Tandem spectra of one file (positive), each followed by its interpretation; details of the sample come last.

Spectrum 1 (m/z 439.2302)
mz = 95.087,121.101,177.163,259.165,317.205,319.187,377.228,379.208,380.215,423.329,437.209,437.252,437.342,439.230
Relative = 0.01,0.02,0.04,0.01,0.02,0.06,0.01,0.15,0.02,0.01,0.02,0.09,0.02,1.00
ann = -,C9H13+,C13H21+,C15H24NaO2+,-,C17H28NaO4+,C20H34NaO5+ loss of CH2O3,C19H32NaO6+ loss of C2H4O2,-,-,-,-,-,C21H36NaO8+ (precursor)
Likely formula C21H36O8 ([M+Na]+, ion C21H36NaO8+). Likely class: Carboxylic acids and derivatives. Confidence 0.95. Retention 346 s.

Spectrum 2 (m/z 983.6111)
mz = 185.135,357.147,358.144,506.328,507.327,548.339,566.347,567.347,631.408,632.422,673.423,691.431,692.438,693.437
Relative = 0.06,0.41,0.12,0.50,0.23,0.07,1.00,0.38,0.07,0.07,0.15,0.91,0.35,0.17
Not annotated. Retention 324 s.

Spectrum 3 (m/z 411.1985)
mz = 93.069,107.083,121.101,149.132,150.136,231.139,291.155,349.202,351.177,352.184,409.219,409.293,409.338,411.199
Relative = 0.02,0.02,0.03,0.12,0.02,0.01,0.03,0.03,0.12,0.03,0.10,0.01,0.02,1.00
ann = C7H9+,-,C9H13+,C11H17+,-,-,C15H24NaO4+,-,C17H28NaO6+ loss of C2H4O2,-,-,-,-,C19H32NaO8+ (precursor)
Likely formula C19H32O8 ([M+Na]+, ion C19H32NaO8+). Likely class: Carboxylic acids and derivatives. Confidence 0.96. Retention 317 s.

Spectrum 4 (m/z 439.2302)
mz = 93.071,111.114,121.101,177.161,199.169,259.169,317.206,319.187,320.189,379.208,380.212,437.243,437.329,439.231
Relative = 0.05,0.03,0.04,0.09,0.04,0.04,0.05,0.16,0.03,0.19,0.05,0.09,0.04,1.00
ann = -,-,C9H13+,-,C12H23O2+,-,-,C17H28NaO4+,-,C19H32NaO6+ loss of C2H4O2,-,-,-,C21H36NaO8+ (precursor)
Likely formula C21H36O8 ([M+Na]+, ion C21H36NaO8+). Likely class: Carboxylic acids and derivatives. Confidence 0.94. Retention 344 s.

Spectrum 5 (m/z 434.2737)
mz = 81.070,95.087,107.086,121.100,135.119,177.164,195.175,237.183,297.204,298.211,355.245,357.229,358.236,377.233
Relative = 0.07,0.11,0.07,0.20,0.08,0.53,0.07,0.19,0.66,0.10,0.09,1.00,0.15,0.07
ann = C6H9+,-,C8H11+,C9H13+,-,C13H21+,C13H23O+,-,C17H29O4+,-,C20H35O5+ loss of CH5NO3,C19H33O6+ loss of C2H7NO2,-,-
Likely formula C21H36O8 ([M+NH4]+, ion C21H40NO8+). Likely class: Carboxylic acids and derivatives. Confidence 0.97. Retention 345 s.
Chance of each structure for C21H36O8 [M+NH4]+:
  0.07 [7-acetyloxy-4,4-bis(3-acetyloxypropyl)heptyl] acetate, CC(=O)OCCCC(CCCOC(C)=O)(CCCOC(C)=O)CCCOC(C)=O
  0.05 [(2S,3S,4R)-2,3,4-triacetyloxytridecyl] acetate, CCCCCCCCCC(OC(C)=O)C(OC(C)=O)C(COC(C)=O)OC(C)=O
  0.88 none of these

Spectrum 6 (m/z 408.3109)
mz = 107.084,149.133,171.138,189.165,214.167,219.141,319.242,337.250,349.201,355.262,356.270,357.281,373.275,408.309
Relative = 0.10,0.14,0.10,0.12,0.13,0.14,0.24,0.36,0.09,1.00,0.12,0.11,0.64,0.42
ann = -,C11H17+,C10H19O2+,-,-,-,C24H31+ loss of H11NO4,C24H33O+ loss of H9NO3,-,C24H35O2+ loss of 2 H2O + NH3,C24H36O2+•,-,C24H37O3+ loss of H2O + NH3,C24H42NO4+ (precursor)
The ion is C24H42NO4+. Likely class: Steroids and steroid derivatives. Confidence 0.99. Retention 326 s.
Chance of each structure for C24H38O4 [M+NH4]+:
  0.26 3a,7k-chenodeoxy-cholic-acid, CC(CCC(=O)O)C1CCC2C3C(=O)CC4CC(O)CCC4(C)C3CCC12C
  0.12 7alpha-hydroxy-3-oxo-5beta-cholan-24-oate, CC(CCC(=O)O)C1CCC2C3C(O)CC4CC(=O)CCC4(C)C3CCC12C
  0.05 CC(CCC(=O)O)C1CCC2C3CC(=O)C4CC(O)CCC4(C)C3CCC12C
  0.57 none of these

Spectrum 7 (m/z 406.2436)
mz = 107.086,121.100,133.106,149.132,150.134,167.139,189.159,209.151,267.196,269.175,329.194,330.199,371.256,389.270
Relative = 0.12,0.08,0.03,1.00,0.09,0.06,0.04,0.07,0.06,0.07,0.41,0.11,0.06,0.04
ann = C8H11+,-,-,C11H17+,-,-,-,-,C16H27O3+,C15H25O4+,C17H29O6+ loss of C2H7NO2,-,-,-
Likely formula C19H32O8 ([M+NH4]+, ion C19H36NO8+). Likely class: Carboxylic acids and derivatives. Confidence 0.97. Retention 317 s.

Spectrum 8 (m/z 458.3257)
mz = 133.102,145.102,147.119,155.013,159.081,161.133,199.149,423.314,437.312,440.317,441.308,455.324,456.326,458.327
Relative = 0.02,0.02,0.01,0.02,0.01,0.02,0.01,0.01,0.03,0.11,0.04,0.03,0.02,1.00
ann = C10H13+,C11H13+,-,-,-,C12H17+,C15H19+,C28H41NO2+•,-,C28H42NO3+ loss of H2O,-,-,-,-
The ion is C28H44NO4+. Confidence 0.93. Retention 328 s.

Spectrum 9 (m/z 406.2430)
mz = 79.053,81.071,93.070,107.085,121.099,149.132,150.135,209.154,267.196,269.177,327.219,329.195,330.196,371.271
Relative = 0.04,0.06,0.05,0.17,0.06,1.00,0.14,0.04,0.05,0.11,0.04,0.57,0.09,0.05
ann = C6H7+,-,C7H9+,C8H11+,-,C11H17+,-,C13H21O2+,C16H27O3+,C18H23NO+•,-,C17H29O6+ loss of C2H7NO2,-,-
Likely formula C19H32O8 ([M+NH4]+, ion C19H36NO8+). Likely class: Carboxylic acids and derivatives. Confidence 0.97. Retention 318 s.

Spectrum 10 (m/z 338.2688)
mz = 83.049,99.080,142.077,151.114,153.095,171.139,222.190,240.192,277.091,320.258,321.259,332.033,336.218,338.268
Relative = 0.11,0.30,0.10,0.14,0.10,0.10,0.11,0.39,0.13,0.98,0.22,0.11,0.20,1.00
ann = C5H7O+,C6H11O+,-,-,-,C10H19O2+,-,-,-,C20H34NO2+ loss of H2O,-,-,-,C20H36NO3+ (precursor)
The ion is C20H36NO3+. Confidence 0.98. Retention 321 s.

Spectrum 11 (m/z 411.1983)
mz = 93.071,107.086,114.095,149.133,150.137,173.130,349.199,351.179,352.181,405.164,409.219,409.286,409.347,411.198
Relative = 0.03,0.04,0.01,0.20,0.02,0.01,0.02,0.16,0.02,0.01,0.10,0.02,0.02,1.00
ann = C7H9+,-,-,C11H17+,-,-,C18H30NaO5+ loss of CH2O3,-,-,-,-,-,-,C19H32NaO8+ (precursor)
Likely formula C19H32O8 ([M+Na]+, ion C19H32NaO8+). Likely class: Carboxylic acids and derivatives. Confidence 0.96. Retention 318 s.

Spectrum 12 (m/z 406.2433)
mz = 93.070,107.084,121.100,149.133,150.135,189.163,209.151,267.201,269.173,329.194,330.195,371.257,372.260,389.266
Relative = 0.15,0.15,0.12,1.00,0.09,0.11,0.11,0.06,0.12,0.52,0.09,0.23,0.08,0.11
ann = C7H9+,-,C9H13+,C11H17+,-,C14H21+,-,-,C15H25O4+,C17H29O6+ loss of C2H7NO2,-,-,-,-
Likely formula C19H32O8 ([M+NH4]+, ion C19H36NO8+). Likely class: Carboxylic acids and derivatives. Confidence 0.95. Retention 316 s.

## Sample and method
Sample origin: Homo sapiens
Instrument: maXis
Study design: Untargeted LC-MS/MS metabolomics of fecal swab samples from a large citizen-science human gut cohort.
Clinical group: healthy
Material: feces
Extract: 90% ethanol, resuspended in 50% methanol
Dataset: AmericanGut3K dataset
MassIVE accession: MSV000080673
